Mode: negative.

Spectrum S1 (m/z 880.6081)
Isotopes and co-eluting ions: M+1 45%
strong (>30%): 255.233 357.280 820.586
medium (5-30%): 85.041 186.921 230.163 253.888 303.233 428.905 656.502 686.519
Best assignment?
PC 16:0_24:5, C48H86NO8P, [M+HCOO]-; phosphatidylcholine by its class-specific fragments. Retention 569 s. Collision energy 25.

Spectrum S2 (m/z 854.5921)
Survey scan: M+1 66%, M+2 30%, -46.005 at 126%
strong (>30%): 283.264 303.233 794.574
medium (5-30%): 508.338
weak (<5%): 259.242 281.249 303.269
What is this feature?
Level 3: PC 18:0_20:4 | C46H84NO8P | [M+HCOO]-. Retention 569 s. Collision energy 25.

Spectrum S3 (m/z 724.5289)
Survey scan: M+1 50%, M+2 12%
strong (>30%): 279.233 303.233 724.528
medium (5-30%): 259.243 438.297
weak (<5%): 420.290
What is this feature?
C41H75NO7P-; most likely C41H76NO7P as [M-H]-. No structure assigned. Confidence 0.97. Retention 570 s. Collision energy 25.

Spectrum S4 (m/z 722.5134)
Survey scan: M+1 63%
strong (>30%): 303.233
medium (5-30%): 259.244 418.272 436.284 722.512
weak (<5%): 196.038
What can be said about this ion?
C41H73NO7P-; most likely C41H74NO7P as [M-H]-. No structure assigned. Confidence 0.99. Retention 570 s. Collision energy 25.

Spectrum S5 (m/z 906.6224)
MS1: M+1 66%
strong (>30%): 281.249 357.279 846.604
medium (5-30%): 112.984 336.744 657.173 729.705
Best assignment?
PC 18:1_24:5, C50H88NO8P, [M+HCOO]-; phosphatidylcholine by its class-specific fragments. Double-bond positions are not determined. Retention 572 s. Collision energy 25.

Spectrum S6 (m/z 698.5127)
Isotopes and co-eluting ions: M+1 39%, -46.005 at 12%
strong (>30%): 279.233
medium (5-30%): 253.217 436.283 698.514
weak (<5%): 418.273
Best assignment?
Main product ions: 436.283 C21H43NO6P-, 418.273 C21H41NO5P-, 279.233 C18H31O2-, 253.217 C16H29O2-. Composition C39H73NO7P-; not identified further. Likely class: Glycerophospholipids. Confidence 1.00. Retention 573 s. Collision energy 25.

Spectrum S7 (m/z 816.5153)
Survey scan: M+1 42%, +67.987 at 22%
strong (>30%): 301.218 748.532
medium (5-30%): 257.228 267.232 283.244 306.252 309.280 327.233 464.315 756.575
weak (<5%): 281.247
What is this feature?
Lipid PE O-38:6 (C43H76NO7P, [M-H+HCOONa]-); chains and positions are not fixed. Another ion of the same compound would help confirm this. Confidence 0.91. Retention 576 s. Collision energy 25.

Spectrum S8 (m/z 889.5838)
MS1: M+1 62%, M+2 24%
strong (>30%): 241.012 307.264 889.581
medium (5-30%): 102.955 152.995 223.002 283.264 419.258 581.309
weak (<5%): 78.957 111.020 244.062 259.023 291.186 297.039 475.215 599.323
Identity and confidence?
Fragment formulas: 307.264 C20H35O2-, 283.264 C18H35O2-, 241.012 C6H10O8P-. [M-H]- of PI 18:0_20:2, C47H87O13P (rule-based lipid annotation). Retention 577 s. Collision energy 25.

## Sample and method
Source: Homo sapiens
Acquired on: Thermo Q Exactive Orbitrap
Method: negative ion mode
Genotype: STBD1 knockdown (shSTBD1)
Extract: methanol-chloroform lipid extraction
Strain: RCC4
Material: renal cancer cells
Medium: DMEM with 10% fetal bovine serum
Project: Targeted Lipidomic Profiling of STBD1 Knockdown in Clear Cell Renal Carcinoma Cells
